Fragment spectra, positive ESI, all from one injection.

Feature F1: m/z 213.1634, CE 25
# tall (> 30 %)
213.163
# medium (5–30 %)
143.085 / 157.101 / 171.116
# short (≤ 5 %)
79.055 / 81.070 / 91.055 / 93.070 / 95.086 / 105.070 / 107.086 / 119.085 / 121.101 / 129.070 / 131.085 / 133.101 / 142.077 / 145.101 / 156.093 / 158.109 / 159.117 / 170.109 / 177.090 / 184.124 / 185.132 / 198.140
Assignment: Ion formula C16H21+; adduct and structure open. RT 13.7 min.
Peak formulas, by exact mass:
- 81.070: C6H9+
- 93.070: C7H9+
- 105.070: C8H9+
- 107.086: C8H11+
- 119.085: C9H11+ loss of C7H10
- 121.101: C9H13+ loss of C7H8
- 131.085: C10H11+ loss of C6H10
- 133.101: C10H13+ loss of C6H8
- 143.085: C11H11+ loss of C5H10
- 145.101: C11H13+ loss of C5H8
- 157.101: C12H13+ loss of C4H8
- 171.116: C13H15+ loss of C3H6
- 198.140: C15H18+•
- 213.163: C16H21+ (precursor)

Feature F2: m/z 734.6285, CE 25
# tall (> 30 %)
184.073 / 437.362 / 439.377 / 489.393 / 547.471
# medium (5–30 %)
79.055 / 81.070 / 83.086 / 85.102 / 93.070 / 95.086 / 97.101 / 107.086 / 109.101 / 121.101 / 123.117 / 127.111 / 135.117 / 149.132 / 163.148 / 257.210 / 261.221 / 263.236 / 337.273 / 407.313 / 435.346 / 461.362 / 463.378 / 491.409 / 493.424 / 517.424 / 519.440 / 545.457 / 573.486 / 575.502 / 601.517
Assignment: Level 3: TG 42:3 | C45H80O6 | [M+NH4]+. Only the total of carbons and double bonds is known. RT 13.7 min.
Peak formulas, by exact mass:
- 79.055: C6H7+
- 81.070: C6H9+
- 83.086: C6H11+
- 85.102: C6H13+
- 93.070: C7H9+
- 95.086: C7H11+
- 97.101: C7H13+
- 107.086: C8H11+
- 109.101: C8H13+
- 121.101: C9H13+
- 123.117: C9H15+
- 127.111: C8H15O+
- 135.117: C10H15+
- 149.132: C11H17+
- 163.148: C12H19+
- 261.221: C18H29O+
- 435.346: C27H47O4+
- 437.362: C27H49O4+
- 439.377: C27H51O4+
- 461.362: C29H49O4+
- 463.378: C29H51O4+
- 489.393: C31H53O4+
- 491.409: C31H55O4+
- 517.424: C33H57O4+
- 519.440: C33H59O4+
- 545.457: C35H61O4+
- 547.471: C35H63O4+

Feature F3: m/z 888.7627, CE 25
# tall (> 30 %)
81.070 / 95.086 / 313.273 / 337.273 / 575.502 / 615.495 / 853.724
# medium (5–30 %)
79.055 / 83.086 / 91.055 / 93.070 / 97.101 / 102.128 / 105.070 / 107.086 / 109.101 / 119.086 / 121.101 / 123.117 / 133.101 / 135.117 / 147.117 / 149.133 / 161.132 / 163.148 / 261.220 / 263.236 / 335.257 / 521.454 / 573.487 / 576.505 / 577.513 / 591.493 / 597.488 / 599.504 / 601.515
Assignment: Likely formula C55H98O7 ([M+NH4]+, ion C55H102NO7+). Class: Glycerolipids. RT 13.8 min.
Peak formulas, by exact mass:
- 79.055: C6H7+
- 81.070: C6H9+
- 83.086: C6H11+
- 91.055: C7H7+
- 93.070: C7H9+
- 95.086: C7H11+
- 97.101: C7H13+
- 105.070: C8H9+
- 107.086: C8H11+
- 109.101: C8H13+
- 119.086: C9H11+
- 121.101: C9H13+
- 123.117: C9H15+
- 133.101: C10H13+
- 135.117: C10H15+
- 147.117: C11H15+
- 149.133: C11H17+
- 161.132: C12H17+
- 163.148: C12H19+
- 313.273: C19H37O3+
- 573.487: C37H65O4+
- 575.502: C37H67O4+
- 599.504: C39H67O4+

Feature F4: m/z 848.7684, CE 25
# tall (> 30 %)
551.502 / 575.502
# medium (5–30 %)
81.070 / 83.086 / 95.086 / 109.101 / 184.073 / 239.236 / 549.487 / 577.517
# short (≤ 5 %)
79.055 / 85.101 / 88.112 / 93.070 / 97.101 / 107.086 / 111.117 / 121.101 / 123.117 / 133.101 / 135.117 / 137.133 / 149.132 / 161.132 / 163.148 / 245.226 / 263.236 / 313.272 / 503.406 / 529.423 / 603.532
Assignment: Level 3: TG 50:2 | C53H98O6 | [M+NH4]+. Sum composition; the individual chains are not resolved. RT 13.8 min.
Peak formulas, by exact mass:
- 81.070: C6H9+
- 83.086: C6H11+
- 95.086: C7H11+
- 97.101: C7H13+
- 109.101: C8H13+
- 121.101: C9H13+
- 123.117: C9H15+
- 549.487: C35H65O4+

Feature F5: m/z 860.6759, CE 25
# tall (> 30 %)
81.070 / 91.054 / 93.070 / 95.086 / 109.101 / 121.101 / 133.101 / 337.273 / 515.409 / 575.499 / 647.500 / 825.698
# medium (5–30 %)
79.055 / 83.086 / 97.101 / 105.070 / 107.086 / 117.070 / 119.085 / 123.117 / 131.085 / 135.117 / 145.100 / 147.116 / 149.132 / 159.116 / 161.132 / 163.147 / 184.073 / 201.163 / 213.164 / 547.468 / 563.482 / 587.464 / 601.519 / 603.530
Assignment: Best ion formula, uncertain: C55H90NO6+. RT 13.8 min.
Peak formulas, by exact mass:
- 79.055: C6H7+
- 81.070: C6H9+
- 83.086: C6H11+
- 91.054: C7H7+
- 93.070: C7H9+
- 95.086: C7H11+
- 97.101: C7H13+
- 105.070: C8H9+
- 107.086: C8H11+
- 109.101: C8H13+
- 117.070: C9H9+
- 119.085: C9H11+
- 121.101: C9H13+
- 123.117: C9H15+
- 131.085: C10H11+
- 133.101: C10H13+
- 135.117: C10H15+
- 147.116: C11H15+
- 149.132: C11H17+
- 159.116: C12H15+
- 161.132: C12H17+
- 184.073: C9H12O4+•
- 213.164: C16H21+
- 515.409: C33H55O4+
- 563.482: C39H63O2+
- 601.519: C39H69O4+

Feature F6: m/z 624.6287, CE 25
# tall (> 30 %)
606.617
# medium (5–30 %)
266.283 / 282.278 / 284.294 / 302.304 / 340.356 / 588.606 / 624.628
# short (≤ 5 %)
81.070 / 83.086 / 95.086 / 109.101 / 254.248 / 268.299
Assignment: C40H81NO3, seen as [M+H]+: Cer 40:0;O2. (ceramide). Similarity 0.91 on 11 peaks. RT 13.8 min.
Peak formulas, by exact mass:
- 95.086: C7H11+
- 109.101: C8H13+
- 268.299: C18H38N+
- 588.606: C40H78NO+ loss of 2 H2O
- 606.617: C40H80NO2+ loss of H2O
- 624.628: C40H82NO3+ (precursor)

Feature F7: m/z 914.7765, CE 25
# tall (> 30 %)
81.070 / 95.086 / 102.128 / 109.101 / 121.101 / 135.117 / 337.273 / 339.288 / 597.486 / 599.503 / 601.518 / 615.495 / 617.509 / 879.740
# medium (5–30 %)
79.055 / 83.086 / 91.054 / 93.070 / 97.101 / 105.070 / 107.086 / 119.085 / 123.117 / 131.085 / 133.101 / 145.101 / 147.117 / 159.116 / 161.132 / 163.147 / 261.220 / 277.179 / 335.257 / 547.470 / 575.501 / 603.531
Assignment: Ion formula C57H104NO7+; adduct and structure open. Class: Glycerolipids. RT 13.8 min.
Peak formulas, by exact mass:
- 79.055: C6H7+
- 81.070: C6H9+
- 83.086: C6H11+
- 91.054: C7H7+
- 93.070: C7H9+
- 95.086: C7H11+
- 97.101: C7H13+
- 105.070: C8H9+
- 107.086: C8H11+
- 109.101: C8H13+
- 119.085: C9H11+
- 121.101: C9H13+
- 123.117: C9H15+
- 131.085: C10H11+
- 133.101: C10H13+
- 135.117: C10H15+
- 145.101: C11H13+
- 147.117: C11H15+
- 159.116: C12H15+
- 161.132: C12H17+
- 335.257: C21H35O3+
- 599.503: C39H67O4+
- 601.518: C39H69O4+

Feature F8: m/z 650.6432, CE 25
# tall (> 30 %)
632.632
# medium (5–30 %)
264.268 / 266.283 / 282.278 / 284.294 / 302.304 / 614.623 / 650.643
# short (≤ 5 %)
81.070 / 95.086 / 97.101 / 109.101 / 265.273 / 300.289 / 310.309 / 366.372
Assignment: Ion formula C42H84NO3+; adduct and structure open. Class: Sphingolipids. RT 13.8 min.
Peak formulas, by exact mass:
- 264.268: C18H34N+
- 614.623: C42H80NO+ loss of 2 H2O
- 632.632: C42H82NO2+ loss of H2O
- 650.643: C42H84NO3+ (precursor)

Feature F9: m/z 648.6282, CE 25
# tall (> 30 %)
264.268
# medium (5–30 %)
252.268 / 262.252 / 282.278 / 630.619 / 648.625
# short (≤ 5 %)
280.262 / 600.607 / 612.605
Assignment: Cer 18:1;O2/24:1, C42H81NO3, [M+H]+; ceramide by its class-specific fragments. RT 13.8 min.
Peak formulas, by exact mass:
- 262.252: C18H32N+
- 264.268: C18H34N+
- 630.619: C42H80NO2+ loss of H2O
- 648.625: C42H82NO3+ (precursor)

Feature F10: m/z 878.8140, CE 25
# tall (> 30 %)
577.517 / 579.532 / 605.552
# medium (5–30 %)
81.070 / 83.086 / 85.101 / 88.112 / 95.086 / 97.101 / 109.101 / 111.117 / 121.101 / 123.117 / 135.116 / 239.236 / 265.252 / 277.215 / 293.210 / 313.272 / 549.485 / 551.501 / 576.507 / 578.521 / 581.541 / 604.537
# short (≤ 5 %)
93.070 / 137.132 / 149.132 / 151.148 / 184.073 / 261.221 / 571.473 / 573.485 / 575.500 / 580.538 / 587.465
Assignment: [M+NH4]+ of TG 52:1, C55H104O6 (rule-based lipid annotation). RT 13.8 min.
Peak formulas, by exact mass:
- 81.070: C6H9+
- 83.086: C6H11+
- 85.101: C6H13+
- 88.112: C5H14N+
- 95.086: C7H11+
- 97.101: C7H13+
- 109.101: C8H13+
- 111.117: C8H15+
- 121.101: C9H13+
- 123.117: C9H15+
- 135.116: C10H15+
- 149.132: C11H17+
- 261.221: C18H29O+
- 265.252: C18H33O+
- 605.552: C39H73O4+

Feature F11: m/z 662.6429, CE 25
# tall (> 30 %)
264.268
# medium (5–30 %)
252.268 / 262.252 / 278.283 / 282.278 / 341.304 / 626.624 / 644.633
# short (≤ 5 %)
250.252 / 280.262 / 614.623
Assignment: [M+H]+ of Cer 18:1;O2/25:1, C43H83NO3 (rule-based lipid annotation). RT 13.8 min.
Peak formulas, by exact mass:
- 252.268: C17H34N+
- 264.268: C18H34N+
- 282.278: C18H36NO+
- 626.624: C43H80NO+ loss of 2 H2O
- 644.633: C43H82NO2+ loss of H2O

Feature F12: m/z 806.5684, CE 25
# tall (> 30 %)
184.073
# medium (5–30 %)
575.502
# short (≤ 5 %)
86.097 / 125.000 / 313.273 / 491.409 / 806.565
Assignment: phosphatidylcholine; PC 38:6; C46H80NO8P; [M+H]+. RT 13.8 min.
Peak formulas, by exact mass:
- 86.097: C5H12N+
- 184.073: C5H15NO4P+
- 575.502: C37H67O4+
- 806.565: C46H81NO8P+ (precursor)

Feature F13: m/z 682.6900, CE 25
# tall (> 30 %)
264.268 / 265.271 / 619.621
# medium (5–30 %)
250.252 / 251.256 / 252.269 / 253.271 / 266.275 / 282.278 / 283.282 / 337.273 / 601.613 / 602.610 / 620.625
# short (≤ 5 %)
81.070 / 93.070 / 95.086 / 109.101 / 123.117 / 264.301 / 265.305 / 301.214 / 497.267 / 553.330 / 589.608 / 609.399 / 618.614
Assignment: Unassigned. RT 13.8 min.

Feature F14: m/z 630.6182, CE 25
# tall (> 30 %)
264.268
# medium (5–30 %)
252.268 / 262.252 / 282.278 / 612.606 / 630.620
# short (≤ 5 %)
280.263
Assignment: Lipid: Cer 18:1;O2/24:1 (C42H81NO3, [M+H-H2O]+). RT 13.8 min.
Peak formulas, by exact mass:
- 252.268: C17H34N+
- 262.252: C18H32N+
- 264.268: C18H34N+
- 612.606: C42H78NO+ loss of H2O
- 630.620: C42H80NO2+ (precursor)

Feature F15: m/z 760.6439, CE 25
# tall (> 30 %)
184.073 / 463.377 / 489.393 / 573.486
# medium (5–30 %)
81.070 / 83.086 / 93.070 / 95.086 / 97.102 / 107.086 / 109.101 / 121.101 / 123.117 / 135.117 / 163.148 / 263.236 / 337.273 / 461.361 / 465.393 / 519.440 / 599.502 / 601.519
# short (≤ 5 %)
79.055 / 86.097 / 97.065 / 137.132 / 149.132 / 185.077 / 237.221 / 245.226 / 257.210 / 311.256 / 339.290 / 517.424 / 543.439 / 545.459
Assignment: [M+NH4]+ of TG 44:4, C47H82O6 (rule-based lipid annotation). RT 13.9 min.
Peak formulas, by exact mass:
- 81.070: C6H9+
- 83.086: C6H11+
- 93.070: C7H9+
- 95.086: C7H11+
- 97.102: C7H13+
- 107.086: C8H11+
- 109.101: C8H13+
- 121.101: C9H13+
- 123.117: C9H15+
- 135.117: C10H15+
- 149.132: C11H17+
- 163.148: C12H19+
- 263.236: C18H31O+
- 337.273: C21H37O3+
- 463.377: C29H51O4+
- 465.393: C29H53O4+
- 489.393: C31H53O4+
- 519.440: C33H59O4+
- 573.486: C37H65O4+
- 599.502: C39H67O4+
- 601.519: C39H69O4+

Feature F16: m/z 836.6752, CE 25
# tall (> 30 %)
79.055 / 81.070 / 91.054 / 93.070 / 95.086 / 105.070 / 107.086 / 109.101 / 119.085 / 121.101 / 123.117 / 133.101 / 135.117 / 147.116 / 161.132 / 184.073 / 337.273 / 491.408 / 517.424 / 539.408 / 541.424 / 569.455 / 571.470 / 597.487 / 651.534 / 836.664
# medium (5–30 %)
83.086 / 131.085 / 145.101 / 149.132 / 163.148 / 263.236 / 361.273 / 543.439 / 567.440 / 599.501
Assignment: Lipid: TG 50:8 (C53H86O6, [M+NH4]+). Only the total of carbons and double bonds is known. RT 13.9 min.
Peak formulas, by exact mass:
- 79.055: C6H7+
- 81.070: C6H9+
- 83.086: C6H11+
- 91.054: C7H7+
- 93.070: C7H9+
- 95.086: C7H11+
- 105.070: C8H9+
- 107.086: C8H11+
- 109.101: C8H13+
- 119.085: C9H11+
- 121.101: C9H13+
- 123.117: C9H15+
- 131.085: C10H11+
- 133.101: C10H13+
- 135.117: C10H15+
- 145.101: C11H13+
- 147.116: C11H15+
- 149.132: C11H17+
- 161.132: C12H17+
- 163.148: C12H19+
- 263.236: C18H31O+
- 337.273: C21H37O3+
- 361.273: C23H37O3+
- 491.408: C31H55O4+
- 517.424: C33H57O4+
- 541.424: C35H57O4+
- 567.440: C37H59O4+
- 569.455: C37H61O4+
- 597.487: C39H65O4+
- 651.534: C43H71O4+

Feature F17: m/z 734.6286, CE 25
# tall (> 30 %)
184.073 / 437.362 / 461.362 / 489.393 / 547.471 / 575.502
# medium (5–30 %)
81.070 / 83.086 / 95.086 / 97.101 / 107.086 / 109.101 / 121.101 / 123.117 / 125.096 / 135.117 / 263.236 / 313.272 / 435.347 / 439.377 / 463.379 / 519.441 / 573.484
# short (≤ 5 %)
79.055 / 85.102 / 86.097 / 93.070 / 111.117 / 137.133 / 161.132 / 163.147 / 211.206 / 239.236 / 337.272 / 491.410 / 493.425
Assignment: Level 3: TG 42:3 | C45H80O6 | [M+NH4]+. Only the total of carbons and double bonds is known. RT 13.9 min.
Peak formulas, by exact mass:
- 81.070: C6H9+
- 83.086: C6H11+
- 85.102: C6H13+
- 93.070: C7H9+
- 95.086: C7H11+
- 97.101: C7H13+
- 107.086: C8H11+
- 109.101: C8H13+
- 121.101: C9H13+
- 123.117: C9H15+
- 125.096: C8H13O+
- 135.117: C10H15+
- 163.147: C12H19+
- 211.206: C14H27O+
- 435.347: C27H47O4+
- 437.362: C27H49O4+
- 439.377: C27H51O4+
- 461.362: C29H49O4+
- 463.379: C29H51O4+
- 489.393: C31H53O4+
- 491.410: C31H55O4+
- 519.441: C33H59O4+
- 547.471: C35H63O4+
- 575.502: C37H67O4+

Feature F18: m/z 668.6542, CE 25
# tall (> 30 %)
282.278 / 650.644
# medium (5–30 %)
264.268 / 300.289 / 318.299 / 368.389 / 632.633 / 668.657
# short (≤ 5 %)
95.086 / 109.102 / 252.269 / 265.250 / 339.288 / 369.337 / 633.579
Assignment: Likely formula C42H85NO4 ([M+H]+, ion C42H86NO4+). RT 13.9 min.
Peak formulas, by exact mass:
- 264.268: C18H34N+
- 300.289: C18H38NO2+
- 368.389: C24H50NO+
- 632.633: C42H82NO2+ loss of 2 H2O
- 650.644: C42H84NO3+ loss of H2O
- 668.657: C42H86NO4+ (precursor)

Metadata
Mass spectrometer: Thermo Q Exactive Plus Orbitrap
Method: positive mode, reversed phase C18
Run type: pooled QC
Sample: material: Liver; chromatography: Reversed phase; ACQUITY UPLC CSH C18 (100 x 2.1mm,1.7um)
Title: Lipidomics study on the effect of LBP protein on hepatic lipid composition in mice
